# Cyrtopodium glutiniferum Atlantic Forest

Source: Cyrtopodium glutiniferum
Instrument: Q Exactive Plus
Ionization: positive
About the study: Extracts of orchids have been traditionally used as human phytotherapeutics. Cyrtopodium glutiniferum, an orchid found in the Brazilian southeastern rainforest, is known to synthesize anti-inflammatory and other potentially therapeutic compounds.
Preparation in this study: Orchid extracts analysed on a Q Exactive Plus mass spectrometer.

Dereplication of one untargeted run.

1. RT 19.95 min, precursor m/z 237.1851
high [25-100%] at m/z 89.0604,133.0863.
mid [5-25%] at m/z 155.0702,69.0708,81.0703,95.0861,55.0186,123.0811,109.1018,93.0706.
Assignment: C15H25O2+; most likely C15H24O2 as [M+H]+. No structure assigned. Estimated probability 0.95.
Fragment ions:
  123.0811 = C8H11O+
  109.1018 = C8H13+
  95.0861 = C7H11+
  93.0706 = C7H9+
  81.0703 = C6H9+
  69.0708 = C5H9+
  55.0186 = C3H3O+

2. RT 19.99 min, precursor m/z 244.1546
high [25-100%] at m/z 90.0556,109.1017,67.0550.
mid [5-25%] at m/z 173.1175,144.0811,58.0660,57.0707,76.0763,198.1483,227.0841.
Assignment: Composition C12H22NO4+; not identified further. Likely class: Carboxylic acids and derivatives. Estimated probability 1.00.
Fragment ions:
  173.1175 = C9H17O3+ (C3H5NO lost)
  144.0811 = C10H10N+
  109.1017 = C8H13+
  90.0556 = C3H8NO2+
  76.0763 = C3H10NO+
  67.0550 = C5H7+
  58.0660 = C3H8N+
  57.0707 = C4H9+

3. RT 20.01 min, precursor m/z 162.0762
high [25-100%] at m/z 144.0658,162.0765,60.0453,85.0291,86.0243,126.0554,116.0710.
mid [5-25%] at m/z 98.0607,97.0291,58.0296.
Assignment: Composition C6H12NO4+; not identified further. Estimated probability 1.00.
Fragment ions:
  162.0765 = C6H12NO4+ precursor
  144.0658 = C6H10NO3+ (H2O lost)
  126.0554 = C6H8NO2+ (2 H2O lost)
  116.0710 = C5H10NO2+ (CH2O2 lost)
  98.0607 = C5H8NO+ (CH2O2 + H2O lost)
  97.0291 = C5H5O2+ (CH7NO2 lost)
  86.0243 = C3H4NO2+ (C3H8O2 lost)
  85.0291 = C4H5O2+ (C2H7NO2 lost)
  60.0453 = C2H6NO+
  58.0296 = C2H4NO+
Structure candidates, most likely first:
  0.11 2-amino-3,4,5,6-tetrahydroxyhexanal, NC(C=O)C(O)C(O)C(O)CO as [M+H-H2O]+
  0.05 Glucosamine, NC1C(O)OC(CO)C(O)C1O as [M+H-H2O]+
  0.03 3-amino-2,3-dideoxy-scyllo-inosose, NC1CC(=O)C(O)C(O)C1O as [M+H]+
  0.81 not listed

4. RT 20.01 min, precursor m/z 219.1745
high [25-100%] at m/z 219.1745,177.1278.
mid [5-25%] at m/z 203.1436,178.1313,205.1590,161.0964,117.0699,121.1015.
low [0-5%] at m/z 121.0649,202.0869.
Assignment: Composition C15H23O+; not identified further. Estimated probability 1.00.
Fragment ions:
  219.1745 = C15H23O+ precursor
  205.1590 = C14H21O+ (CH2 lost)
  203.1436 = C14H19O+ (CH4 lost)
  177.1278 = C12H17O+ (C3H6 lost)
  161.0964 = C11H13O+ (C4H10 lost)
  121.1015 = C9H13+ (C6H10O lost)
  121.0649 = C8H9O+ (C7H14 lost)
  117.0699 = C9H9+
Structure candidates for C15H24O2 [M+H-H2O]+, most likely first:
  0.14 3,5-Di-tert-butyl-4-hydroxybenzyl alcohol, CC(C)(C)c1cc(CO)cc(C(C)(C)C)c1O
  0.86 not listed

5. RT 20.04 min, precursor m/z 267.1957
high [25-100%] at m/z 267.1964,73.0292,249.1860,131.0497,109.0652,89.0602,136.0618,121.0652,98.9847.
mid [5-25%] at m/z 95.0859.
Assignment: Composition C16H27O3+; not identified further. Estimated probability 1.00.
Fragment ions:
  267.1964 = C16H27O3+ precursor
  249.1860 = C16H25O2+ (H2O lost)
  131.0497 = C9H7O+
  121.0652 = C8H9O+
  109.0652 = C7H9O+
  95.0859 = C7H11+
  73.0292 = C3H5O2+

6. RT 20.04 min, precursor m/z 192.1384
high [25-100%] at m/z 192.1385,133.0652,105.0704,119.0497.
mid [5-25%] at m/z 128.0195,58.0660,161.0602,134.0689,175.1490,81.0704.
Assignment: Composition C12H18NO+; not identified further. Estimated probability 0.99.
Fragment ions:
  192.1385 = C12H18NO+ precursor
  133.0652 = C9H9O+ (C3H9N lost)
  119.0497 = C8H7O+ (C4H11N lost)
  105.0704 = C8H9+ (C4H9NO lost)
  81.0704 = C6H9+
  58.0660 = C3H8N+

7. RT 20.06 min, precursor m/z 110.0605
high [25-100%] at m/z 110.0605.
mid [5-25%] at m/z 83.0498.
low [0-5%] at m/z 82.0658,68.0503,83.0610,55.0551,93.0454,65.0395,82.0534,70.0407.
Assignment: Composition C6H8NO+; not identified further. Estimated probability 0.95.
Fragment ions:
  110.0605 = C6H8NO+ precursor
  83.0498 = C5H7O+ (HCN lost)
  82.0658 = C5H8N+ (CO lost)
  68.0503 = C4H6N+ (C2H2O lost)
  65.0395 = C5H5+ (CH3NO lost)
  55.0551 = C4H7+ (C2HNO lost)

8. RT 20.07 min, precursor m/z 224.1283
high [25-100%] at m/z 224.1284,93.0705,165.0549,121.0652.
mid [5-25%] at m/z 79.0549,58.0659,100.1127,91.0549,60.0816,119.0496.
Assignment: Composition C12H18NO3+; not identified further. Estimated probability 1.00.
Fragment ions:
  224.1284 = C12H18NO3+ precursor
  165.0549 = C9H9O3+ (C3H9N lost)
  121.0652 = C8H9O+
  119.0496 = C8H7O+
  100.1127 = C6H14N+
  93.0705 = C7H9+
  91.0549 = C7H7+
  79.0549 = C6H7+
  60.0816 = C3H10N+
  58.0659 = C3H8N+
Structure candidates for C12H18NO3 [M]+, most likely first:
  0.10 tyrosine betaine, C[N+](C)(C)C(Cc1ccc(O)cc1)C(=O)O
  0.05 C[N+](C)(C)CC(OC(=O)O)c1ccccc1 (in silico)
  0.85 not listed

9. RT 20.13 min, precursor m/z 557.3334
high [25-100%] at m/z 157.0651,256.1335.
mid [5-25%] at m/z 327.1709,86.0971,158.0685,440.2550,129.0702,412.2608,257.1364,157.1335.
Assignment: C30H45N4O6+; most likely C30H44N4O6 as [M+H]+. No structure assigned. Likely class: Carboxylic acids and derivatives. Estimated probability 0.95.
Fragment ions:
  440.2550 = C25H34N3O4+
  412.2608 = C24H34N3O3+
  327.1709 = C19H23N2O3+
  256.1335 = C16H18NO2+
  157.1335 = C8H17N2O+
  157.0651 = C11H9O+
  129.0702 = C10H9+
  86.0971 = C5H12N+
Structure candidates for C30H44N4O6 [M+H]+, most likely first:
  0.30 Turnagainolide B, CCC(C)C1NC(=O)C(C)NC(=O)C(C(C)C)NC(=O)CC(C=Cc2ccccc2)OC(=O)C(C(C)C)NC1=O
  0.08 CCC(C)C(NC(=O)C(C)NC(=O)C(NC(=O)C=CC=Cc1ccccc1)C(C)C)C(=O)NC(C(=O)O)C(C)C (in silico)
  0.62 not listed

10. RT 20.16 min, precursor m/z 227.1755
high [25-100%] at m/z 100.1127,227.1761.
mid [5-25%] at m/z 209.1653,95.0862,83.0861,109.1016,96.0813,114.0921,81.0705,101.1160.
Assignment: Composition C12H23N2O2+; not identified further. Estimated probability 0.97.
Fragment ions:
  227.1761 = C12H23N2O2+ precursor
  209.1653 = C12H21N2O+ (H2O lost)
  114.0921 = C6H12NO+
  109.1016 = C8H13+
  100.1127 = C6H14N+
  96.0813 = C6H10N+
  95.0862 = C7H11+
  83.0861 = C6H11+
  81.0705 = C6H9+

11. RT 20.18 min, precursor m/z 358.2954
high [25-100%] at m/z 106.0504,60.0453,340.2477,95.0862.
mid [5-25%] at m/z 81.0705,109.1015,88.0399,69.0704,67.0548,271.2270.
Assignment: Composition C20H40NO4+; not identified further. Likely class: Carboxylic acids and derivatives. Estimated probability 1.00.
Fragment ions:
  271.2270 = C16H31O3+ (C4H9NO lost)
  109.1015 = C8H13+
  106.0504 = C3H8NO3+
  95.0862 = C7H11+
  88.0399 = C3H6NO2+
  81.0705 = C6H9+
  69.0704 = C5H9+
  67.0548 = C5H7+
  60.0453 = C2H6NO+

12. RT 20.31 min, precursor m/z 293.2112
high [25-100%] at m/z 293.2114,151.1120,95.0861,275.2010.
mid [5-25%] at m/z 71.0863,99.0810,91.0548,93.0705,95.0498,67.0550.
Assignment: Composition C18H29O3+; not identified further. Estimated probability 1.00.
Fragment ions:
  293.2114 = C18H29O3+ precursor
  275.2010 = C18H27O2+ (H2O lost)
  151.1120 = C10H15O+
  99.0810 = C6H11O+
  95.0861 = C7H11+
  95.0498 = C6H7O+
  93.0705 = C7H9+
  91.0548 = C7H7+
  71.0863 = C5H11+
  67.0550 = C5H7+

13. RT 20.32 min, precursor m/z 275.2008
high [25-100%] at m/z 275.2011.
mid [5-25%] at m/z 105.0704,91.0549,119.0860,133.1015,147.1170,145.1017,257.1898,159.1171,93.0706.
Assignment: Composition C18H27O2+; not identified further. Estimated probability 1.00. Possibly an in-source product of 12.
Fragment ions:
  275.2011 = C18H27O2+ precursor
  159.1171 = C12H15+
  147.1170 = C11H15+
  145.1017 = C11H13+
  133.1015 = C10H13+
  119.0860 = C9H11+
  105.0704 = C8H9+
  93.0706 = C7H9+
  91.0549 = C7H7+

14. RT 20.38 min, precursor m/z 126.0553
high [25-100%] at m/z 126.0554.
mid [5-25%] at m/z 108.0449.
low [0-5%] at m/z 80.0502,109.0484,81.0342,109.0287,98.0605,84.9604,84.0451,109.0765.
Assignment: C6H8NO2+; most likely C6H7NO2 as [M+H]+. No structure assigned. Likely class: Phenols. Estimated probability 0.94.
Fragment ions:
  126.0554 = C6H8NO2+ precursor
  109.0287 = C6H5O2+ (NH3 lost)
  108.0449 = C6H6NO+ (H2O lost)
  98.0605 = C5H8NO+ (CO lost)
  84.0451 = C4H6NO+ (C2H2O lost)
  81.0342 = C5H5O+ (CH3NO lost)
  80.0502 = C5H6N+ (CH2O2 lost)
Structure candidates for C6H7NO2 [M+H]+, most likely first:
  0.07 4-aminobenzene-1,3-diol, Nc1ccc(O)cc1O
  0.07 4-Aminocatechol, Nc1ccc(O)c(O)c1
  0.07 3-aminobenzene-1,2-diol, Nc1cccc(O)c1O
  0.05 2-aminobenzene-1,3-diol, Nc1c(O)cccc1O
  0.04 aminohydroquinone, Nc1cc(O)ccc1O
  0.70 not listed

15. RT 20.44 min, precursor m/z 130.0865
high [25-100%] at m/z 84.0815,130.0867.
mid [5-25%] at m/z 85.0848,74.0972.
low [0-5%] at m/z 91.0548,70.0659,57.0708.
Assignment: C6H12NO2+; most likely C6H11NO2 as [M+H]+. No structure assigned. Estimated probability 0.91.
Fragment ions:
  130.0867 = C6H12NO2+ precursor
  84.0815 = C5H10N+ (CH2O2 lost)
  74.0972 = C4H12N+ (C2O2 lost)

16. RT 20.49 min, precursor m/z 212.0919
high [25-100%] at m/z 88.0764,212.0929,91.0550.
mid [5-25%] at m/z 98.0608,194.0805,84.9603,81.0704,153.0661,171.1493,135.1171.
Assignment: Composition C10H14NO4+; not identified further. Estimated probability 0.99.
Fragment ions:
  212.0929 = C10H14NO4+ precursor
  98.0608 = C5H8NO+
  91.0550 = C7H7+
  88.0764 = C4H10NO+
  81.0704 = C6H9+

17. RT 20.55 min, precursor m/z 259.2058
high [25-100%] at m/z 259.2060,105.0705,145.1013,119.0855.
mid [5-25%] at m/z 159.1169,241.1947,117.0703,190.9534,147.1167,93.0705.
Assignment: Composition C18H27O+; not identified further. Estimated probability 1.00.
Fragment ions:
  259.2060 = C18H27O+ precursor
  159.1169 = C12H15+
  147.1167 = C11H15+
  145.1013 = C11H13+
  119.0855 = C9H11+
  117.0703 = C9H9+
  105.0705 = C8H9+
  93.0705 = C7H9+

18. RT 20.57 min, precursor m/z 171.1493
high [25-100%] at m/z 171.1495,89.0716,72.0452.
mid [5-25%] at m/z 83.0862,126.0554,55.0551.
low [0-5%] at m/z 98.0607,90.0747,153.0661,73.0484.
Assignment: C9H19N2O+; most likely C9H18N2O as [M+H]+. No structure assigned. Estimated probability 0.95.
Fragment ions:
  171.1495 = C9H19N2O+ precursor
  98.0607 = C5H8NO+ (C4H11N lost)
  89.0716 = C3H9N2O+ (C6H10 lost)
  83.0862 = C6H11+ (C3H8N2O lost)
  72.0452 = C3H6NO+ (C6H13N lost)
  55.0551 = C4H7+
Structure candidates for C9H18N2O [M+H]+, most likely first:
  0.20 3-Cyclohexyl-1,1-dimethylurea, CN(C)C(=O)NC1CCCCC1
  0.80 not listed

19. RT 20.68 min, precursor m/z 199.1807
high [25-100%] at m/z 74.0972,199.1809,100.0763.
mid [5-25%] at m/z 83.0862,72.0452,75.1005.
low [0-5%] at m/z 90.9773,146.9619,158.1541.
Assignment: C11H23N2O+; most likely C11H22N2O as [M+H]+. No structure assigned. Likely class: Organic carbonic acids and derivatives. Estimated probability 0.96.
Fragment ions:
  199.1809 = C11H23N2O+ precursor
  100.0763 = C5H10NO+ (C6H13N lost)
  83.0862 = C6H11+
  74.0972 = C4H12N+
  72.0452 = C3H6NO+
Structure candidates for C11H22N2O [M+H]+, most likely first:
  0.17 3-cyclohexyl-1,1-diethylurea, CCN(CC)C(=O)NC1CCCCC1
  0.05 3-(cyclopentylmethyl)-1,1-diethylurea, CCN(CC)C(=O)NCC1CCCC1
  0.78 not listed

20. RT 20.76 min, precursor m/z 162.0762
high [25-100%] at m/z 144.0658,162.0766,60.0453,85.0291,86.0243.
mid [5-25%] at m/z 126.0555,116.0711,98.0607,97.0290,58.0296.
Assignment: Composition C6H12NO4+; not identified further. Estimated probability 1.00.
Fragment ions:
  162.0766 = C6H12NO4+ precursor
  144.0658 = C6H10NO3+ (H2O lost)
  126.0555 = C6H8NO2+ (2 H2O lost)
  116.0711 = C5H10NO2+ (CH2O2 lost)
  98.0607 = C5H8NO+ (CH2O2 + H2O lost)
  97.0290 = C5H5O2+ (CH7NO2 lost)
  86.0243 = C3H4NO2+ (C3H8O2 lost)
  85.0291 = C4H5O2+ (C2H7NO2 lost)
  60.0453 = C2H6NO+
  58.0296 = C2H4NO+
Structure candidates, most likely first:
  0.11 2-amino-3,4,5,6-tetrahydroxyhexanal, NC(C=O)C(O)C(O)C(O)CO as [M+H-H2O]+
  0.05 Glucosamine, NC1C(O)OC(CO)C(O)C1O as [M+H-H2O]+
  0.03 3-amino-2,3-dideoxy-scyllo-inosose, NC1CC(=O)C(O)C(O)C1O as [M+H]+
  0.81 not listed
